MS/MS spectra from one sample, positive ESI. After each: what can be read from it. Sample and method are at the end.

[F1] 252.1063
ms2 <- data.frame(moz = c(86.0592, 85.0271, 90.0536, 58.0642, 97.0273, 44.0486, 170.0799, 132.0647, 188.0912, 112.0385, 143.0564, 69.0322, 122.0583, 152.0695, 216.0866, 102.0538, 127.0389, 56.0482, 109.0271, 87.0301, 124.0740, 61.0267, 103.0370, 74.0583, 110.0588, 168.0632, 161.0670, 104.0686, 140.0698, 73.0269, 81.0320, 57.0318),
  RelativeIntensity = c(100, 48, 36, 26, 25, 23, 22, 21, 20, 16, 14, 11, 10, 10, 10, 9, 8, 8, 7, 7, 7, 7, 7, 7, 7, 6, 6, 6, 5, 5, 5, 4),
  ion = c("C4H8NO+", "C4H5O2+", "C3H8NO2+", "C3H8N+", "C5H5O2+", "C2H6N+", "C8H12NO3+", "C5H10NO3+", "C8H14NO4+", "C5H6NO2+", NA, "C4H5O+", "C7H8NO+", "C8H10NO2+", "C9H14NO5+", "C4H8NO2+", "C6H7O3+", "C3H6N+", "C6H5O2+", NA, "C7H10NO+", "C2H5O2+", "C4H7O3+", "C3H8NO+", "C6H8NO+", "C8H10NO3+", NA, "C4H10NO2+", "C7H10NO2+", "C3H5O2+", "C5H5O+", "C3H5O+"))
Result: Likely formula C9H17NO7 ([M+H]+, ion C9H18NO7+). (p = 0.96). It comes off at 359 s.
Chance of each structure for C9H17NO7 [M+H]+: CC(NC(C=O)C(O)C(O)C(O)CO)C(=O)O (0.10); N-(1-deoxy-fructopyranos-1-yl)-alanine betaine, CC(NCC1(O)OCC(O)C(O)C1O)C(=O)O (0.06); N-(1-Deoxy-1-fructosyl)alanine, CC(NCC1(O)OC(CO)C(O)C1O)C(=O)O (0.05); none of these (0.79)

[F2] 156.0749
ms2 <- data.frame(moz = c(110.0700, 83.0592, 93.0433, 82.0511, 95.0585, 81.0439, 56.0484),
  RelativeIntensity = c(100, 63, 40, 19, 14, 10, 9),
  ion = c("C5H8N3+ histidine immonium", "C4H7N2+", "C5H5N2+", NA, "C5H7N2+", "C4H5N2+", "C3H6N+"))
Result: Level 2: histidine | C6H9N3O2 | [M+H]+ | NC(Cc1c[nH]cn1)C(=O)O Isomers are not excluded. It comes off at 371 s.

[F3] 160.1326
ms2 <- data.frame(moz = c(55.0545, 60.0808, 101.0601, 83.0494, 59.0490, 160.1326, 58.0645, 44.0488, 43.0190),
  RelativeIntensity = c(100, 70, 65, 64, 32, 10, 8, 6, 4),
  ion = c("C4H7+", "C3H10N+ protonated trimethylamine", "C5H9O2+", "C5H7O+", "C3H7O+", "precursor", "C3H8N+ dimethyliminium", "C2H6N+", "C2H3O+"))
Result: Level 2: 5-Aminovaleric acid betaine | C8H18NO2 | [M]+ | C[N+](C)(C)CCCCC(=O)O. (Lipids and lipid-like molecules > Fatty Acyls). It comes off at 365 s.

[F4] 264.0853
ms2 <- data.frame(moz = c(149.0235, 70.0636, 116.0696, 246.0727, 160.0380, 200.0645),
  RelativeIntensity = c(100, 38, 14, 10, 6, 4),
  ion = c("C8H5O3+", "C4H8N+", "C5H10NO2+", "C13H12NO4+", "C9H6NO2+", NA))
Result: Likely formula C13H13NO5 ([M+H]+, ion C13H14NO5+). Likely class: Carboxylic acids and derivatives. (p = 0.99). It comes off at 352 s.
Chance of each structure for C13H13NO5 [M+H]+: O=C(O)c1ccccc1C(=O)N1CCCC1C(=O)O (in silico) (0.22); none of these (0.78)

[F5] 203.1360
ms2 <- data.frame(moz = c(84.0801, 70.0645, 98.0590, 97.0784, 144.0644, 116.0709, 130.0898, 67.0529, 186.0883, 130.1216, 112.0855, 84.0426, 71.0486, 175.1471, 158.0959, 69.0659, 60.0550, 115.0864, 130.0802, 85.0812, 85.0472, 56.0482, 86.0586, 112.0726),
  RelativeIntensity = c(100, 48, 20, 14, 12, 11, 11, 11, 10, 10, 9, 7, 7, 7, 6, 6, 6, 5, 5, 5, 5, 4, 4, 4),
  ion = c("C5H10N+", "C4H8N+", "C5H8NO+", NA, "C6H10NO3+", "C5H10NO2+", NA, "C5H7+", NA, "C7H16NO+", NA, "C4H6NO+", "C4H7O+", NA, NA, NA, NA, "C5H11N2O+", NA, NA, NA, "C3H6N+", "C4H8NO+", NA))
Result: Ion formula C9H19N2O3+; adduct and structure open. Likely class: Carboxylic acids and derivatives. (p = 0.97). It comes off at 375 s.

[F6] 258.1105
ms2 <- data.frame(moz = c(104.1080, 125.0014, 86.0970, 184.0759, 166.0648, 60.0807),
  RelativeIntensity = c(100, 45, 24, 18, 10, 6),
  ion = c("C5H14NO+", NA, "C5H12N+", NA, NA, "C3H10N+"))
Result: [M+H]+, C8H20NO6P, C[N+](C)(C)CCOP(=O)([O-])OCC(O)CO, Glycero-3-phosphocholine [level 2]. It comes off at 368 s.

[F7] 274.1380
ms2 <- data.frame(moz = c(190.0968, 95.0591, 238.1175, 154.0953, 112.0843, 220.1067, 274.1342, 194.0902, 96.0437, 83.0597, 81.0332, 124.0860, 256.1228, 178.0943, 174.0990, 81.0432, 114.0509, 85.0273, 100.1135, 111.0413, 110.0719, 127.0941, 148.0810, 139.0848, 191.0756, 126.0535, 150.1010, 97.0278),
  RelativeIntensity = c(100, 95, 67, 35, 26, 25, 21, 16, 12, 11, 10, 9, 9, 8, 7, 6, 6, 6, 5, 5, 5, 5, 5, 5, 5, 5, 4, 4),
  ion = c("C10H12N3O+", "C5H7N2+", "C11H16N3O3+", "C7H12N3O+", NA, "C11H14N3O2+", NA, "C9H12N3O2+", "C5H6NO+", "C4H7N2+", "C5H5O+", "C6H10N3+", NA, NA, NA, "C4H5N2+", NA, "C4H5O2+", NA, NA, NA, NA, NA, "C7H11N2O+", NA, "C6H8NO2+", "C8H12N3+", "C5H5O2+"))
Result: Likely formula C11H19N3O5 ([M+H]+, ion C11H20N3O5+). (p = 0.97). It comes off at 351 s.
Chance of each structure for C11H19N3O5 [M+H]+: O=CC(NCCc1c[nH]cn1)C(O)C(O)C(O)CO (in silico) (0.08); O=C(CNCCc1cnc[nH]1)C(O)C(O)C(O)CO (in silico) (0.05); none of these (0.87)

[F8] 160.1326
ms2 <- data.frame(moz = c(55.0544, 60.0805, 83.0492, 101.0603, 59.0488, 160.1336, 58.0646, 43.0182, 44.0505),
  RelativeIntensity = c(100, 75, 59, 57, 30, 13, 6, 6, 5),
  ion = c("C4H7+", "C3H10N+ protonated trimethylamine", "C5H7O+", "C5H9O2+", "C3H7O+", "precursor", "C3H8N+ dimethyliminium", "C2H3O+", "C2H6N+"))
Result: [M]+ of 5-Aminovaleric acid betaine (C8H18NO2); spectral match. C[N+](C)(C)CCCCC(=O)O A positional isomer or stereoisomer could give the same spectrum. It comes off at 366 s.

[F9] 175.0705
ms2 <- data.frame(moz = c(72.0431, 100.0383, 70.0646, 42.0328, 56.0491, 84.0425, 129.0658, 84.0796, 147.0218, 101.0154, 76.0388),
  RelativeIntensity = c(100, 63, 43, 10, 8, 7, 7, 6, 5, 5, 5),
  ion = c("C3H6NO+", "C4H6NO2+", "C4H8N+", "C2H4N+", "C3H6N+", "C4H6NO+", "C5H9N2O2+", "C5H10N+", NA, NA, "C2H6NO2+"))
Result: Likely formula C6H10N2O4 ([M+H]+, ion C6H11N2O4+). Likely class: Carboxylic acids and derivatives. (p = 0.86). It comes off at 367 s.

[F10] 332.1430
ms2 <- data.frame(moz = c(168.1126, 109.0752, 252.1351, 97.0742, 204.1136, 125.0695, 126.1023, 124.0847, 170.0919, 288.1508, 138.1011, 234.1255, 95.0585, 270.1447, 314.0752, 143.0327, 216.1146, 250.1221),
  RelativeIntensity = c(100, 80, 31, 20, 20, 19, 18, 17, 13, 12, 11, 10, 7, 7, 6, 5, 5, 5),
  ion = c("C8H14N3O+", "C6H9N2+", "C12H18N3O3+", "C5H9N2+", "C11H14N3O+", "C6H9N2O+", "C6H12N3+", "C6H10N3+", "C7H12N3O2+", "C12H22N3O5+", "C7H12N3+", NA, "C5H7N2+", "C12H20N3O4+", NA, "C6H7O4+", NA, NA))
Result: Likely formula C13H21N3O7 ([M+H]+, ion C13H22N3O7+). (p = 0.95). It comes off at 362 s.
Chance of each structure for C13H21N3O7 [M+H]+: Cn1cnc(CC(NCC(=O)C(O)C(O)C(O)CO)C(=O)O)c1 (in silico) (0.08); Cn1cnc(CC(NCC2(O)OC(CO)C(O)C2O)C(=O)O)c1 (in silico) (0.04); none of these (0.88)

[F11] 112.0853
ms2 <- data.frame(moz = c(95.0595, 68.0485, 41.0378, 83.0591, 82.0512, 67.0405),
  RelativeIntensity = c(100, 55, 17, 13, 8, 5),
  ion = c("C5H7N2+", "C4H6N+", "C3H5+", "C4H7N2+", NA, NA))
Result: Level 2: Histamine | C5H9N3 | [M+H]+ | [nH]1cncc1CCN. Compound class: Organic nitrogen compounds > Organonitrogen compounds. It comes off at 361 s.

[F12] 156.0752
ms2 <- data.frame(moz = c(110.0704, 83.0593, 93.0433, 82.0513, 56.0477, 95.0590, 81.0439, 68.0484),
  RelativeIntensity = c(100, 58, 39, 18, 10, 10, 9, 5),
  ion = c("C5H8N3+ histidine immonium", "C4H7N2+", "C5H5N2+", NA, "C3H6N+", "C5H7N2+", "C4H5N2+", "C4H6N+"))
Result: [M+H]+ of histidine (C6H9N3O2); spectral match. NC(Cc1c[nH]cn1)C(=O)O. Class: Carboxylic acids and derivatives. It comes off at 362 s.

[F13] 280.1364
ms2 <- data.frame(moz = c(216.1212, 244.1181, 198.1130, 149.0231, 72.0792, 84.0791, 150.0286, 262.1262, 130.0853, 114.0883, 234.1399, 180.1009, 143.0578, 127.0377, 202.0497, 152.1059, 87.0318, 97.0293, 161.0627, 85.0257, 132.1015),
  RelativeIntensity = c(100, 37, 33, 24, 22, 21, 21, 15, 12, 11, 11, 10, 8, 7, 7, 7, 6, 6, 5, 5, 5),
  ion = c("C10H18NO4+", "C11H18NO5+", "C10H16NO3+", NA, "C4H10N+", "C5H10N+", NA, "C11H20NO6+", "C6H12NO2+", NA, NA, NA, NA, NA, NA, "C9H14NO+", NA, "C5H5O2+", NA, NA, "C6H14NO2+"))
Result: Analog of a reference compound (CC(C)(C)C(N)C(=O)OCC(=O)C(O)C(O)C(O)CO); mass difference -14.0157, -CH2. Formula C11H21NO7, [M+H]+. The link is tentative. It comes off at 353 s.

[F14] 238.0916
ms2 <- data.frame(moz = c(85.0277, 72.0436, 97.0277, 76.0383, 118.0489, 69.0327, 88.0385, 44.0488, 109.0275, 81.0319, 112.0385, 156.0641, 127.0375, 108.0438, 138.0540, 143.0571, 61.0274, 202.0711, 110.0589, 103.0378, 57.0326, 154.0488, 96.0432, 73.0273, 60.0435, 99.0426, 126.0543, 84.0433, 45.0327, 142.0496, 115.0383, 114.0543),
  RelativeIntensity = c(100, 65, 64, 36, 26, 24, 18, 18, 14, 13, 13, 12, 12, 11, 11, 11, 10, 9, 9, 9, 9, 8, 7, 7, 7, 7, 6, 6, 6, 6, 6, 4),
  ion = c("C4H5O2+", "C3H6NO+", "C5H5O2+", "C2H6NO2+", "C4H8NO3+", "C4H5O+", "C3H6NO2+", "C2H6N+", "C6H5O2+", "C5H5O+", "C5H6NO2+", "C7H10NO3+", "C6H7O3+", "C6H6NO+", "C7H8NO2+", NA, "C2H5O2+", "C8H12NO5+", "C6H8NO+", "C4H7O3+", "C3H5O+", "C7H8NO3+", "C5H6NO+", "C3H5O2+", "C2H6NO+", "C5H7O2+", "C6H8NO2+", "C4H6NO+", "C2H5O+", "C6H8NO3+", "C5H7O3+", "C5H8NO2+"))
Result: Likely formula C8H15NO7 ([M+H]+, ion C8H16NO7+). (p = 0.99). It comes off at 373 s.
Chance of each structure for C8H15NO7 [M+H]+: O=C(O)CNC1OC(CO)C(O)C(O)C1O (0.18); O=C(O)CNC(CO)C(=O)C(O)C(O)CO (in silico) (0.04); N-(1-deoxy-fructopyranos-1-yl)glycine betaine, O=C(O)CNCC1(O)OCC(O)C(O)C1O (0.04); none of these (0.74)

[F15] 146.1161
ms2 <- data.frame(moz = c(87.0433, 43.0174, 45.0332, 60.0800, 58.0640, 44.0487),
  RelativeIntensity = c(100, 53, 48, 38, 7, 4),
  ion = c("C4H7O2+", "C2H3O+", "C2H5O+", "C3H10N+ protonated trimethylamine", "C3H8N+ dimethyliminium", "C2H6N+"))
Result: [M]+, C7H16NO2, C[N+](C)(C)CCCC(=O)O, Deoxycarnitine [level 2] Stereochemistry is not determined. It comes off at 359 s.

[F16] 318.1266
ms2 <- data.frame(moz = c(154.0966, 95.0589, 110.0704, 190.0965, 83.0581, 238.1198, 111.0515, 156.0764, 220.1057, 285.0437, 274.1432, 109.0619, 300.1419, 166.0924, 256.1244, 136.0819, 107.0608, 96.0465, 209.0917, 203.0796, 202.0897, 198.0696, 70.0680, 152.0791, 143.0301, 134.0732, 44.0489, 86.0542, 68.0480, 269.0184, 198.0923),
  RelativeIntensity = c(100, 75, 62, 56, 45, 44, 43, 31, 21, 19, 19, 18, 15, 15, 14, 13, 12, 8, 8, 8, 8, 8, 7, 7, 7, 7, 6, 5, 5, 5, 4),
  ion = c("C7H12N3O+", "C5H7N2+", "C5H8N3+", "C10H12N3O+", "C4H7N2+", "C11H16N3O3+", NA, "C6H10N3O2+", "C11H14N3O2+", NA, NA, "C2H9N2O3+", NA, NA, NA, NA, "C6H7N2+", NA, "C10H13N2O3+", "C11H11N2O2+", NA, "C4H12N3O6+", NA, "C7H10N3O+", NA, NA, "C2H6N+", NA, "C4H6N+", NA, NA))
Result: Likely formula C12H19N3O7 ([M+H]+, ion C12H20N3O7+). (p = 0.95). It comes off at 374 s.
Chance of each structure for C12H19N3O7 [M+H]+: O=CC(NC(Cc1cnc[nH]1)C(=O)O)C(O)C(O)C(O)CO (in silico) (0.14); O=C(O)C(Cc1cnc[nH]1)NC1OC(CO)C(O)C(O)C1O (0.04); none of these (0.82)

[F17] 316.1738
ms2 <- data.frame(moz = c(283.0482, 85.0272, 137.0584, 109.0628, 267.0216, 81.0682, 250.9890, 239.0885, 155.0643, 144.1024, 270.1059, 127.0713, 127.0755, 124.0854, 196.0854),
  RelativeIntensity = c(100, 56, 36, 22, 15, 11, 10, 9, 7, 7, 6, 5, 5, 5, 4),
  ion = c(NA, "C4H5O2+", "C8H9O2+", "C7H9O+", NA, "C6H9+", NA, "C12H15O5+", NA, "C7H14NO2+", NA, NA, "C7H11O2+", NA, NA))
Result: [M+H]+ of CAR 8:2;O2, C15H25NO6 (rule-based lipid annotation). Only the carbons, unsaturation and extra oxygens of the chain are known. It comes off at 364 s.

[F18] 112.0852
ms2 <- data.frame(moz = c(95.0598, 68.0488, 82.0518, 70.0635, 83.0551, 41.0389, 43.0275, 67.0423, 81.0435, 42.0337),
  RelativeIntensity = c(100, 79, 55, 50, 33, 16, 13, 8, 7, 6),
  ion = c("C5H7N2+", "C4H6N+", NA, NA, NA, "C3H5+", NA, NA, "C4H5N2+", "C2H4N+"))
Result: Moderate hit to Histamine, NCCc1cnc[nH]1; C5H9N3 as [M+H]+. The formula is firmer than the structure. Class: Organic nitrogen compounds > Organonitrogen compounds. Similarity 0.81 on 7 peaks. It comes off at 351 s.

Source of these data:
Study design: Metabolites in vinegar were profiled by UPLC-QTOF-MS.
Preparation in this study: UPLC-QTOF-MS of vinegar, positive mode.
Sample metadata: run type: pooled QC; method: positive mode UPLC-QTOF
Dataset: Analysis of metabolites in vinegar using UPLC-Qtof-MS
Repository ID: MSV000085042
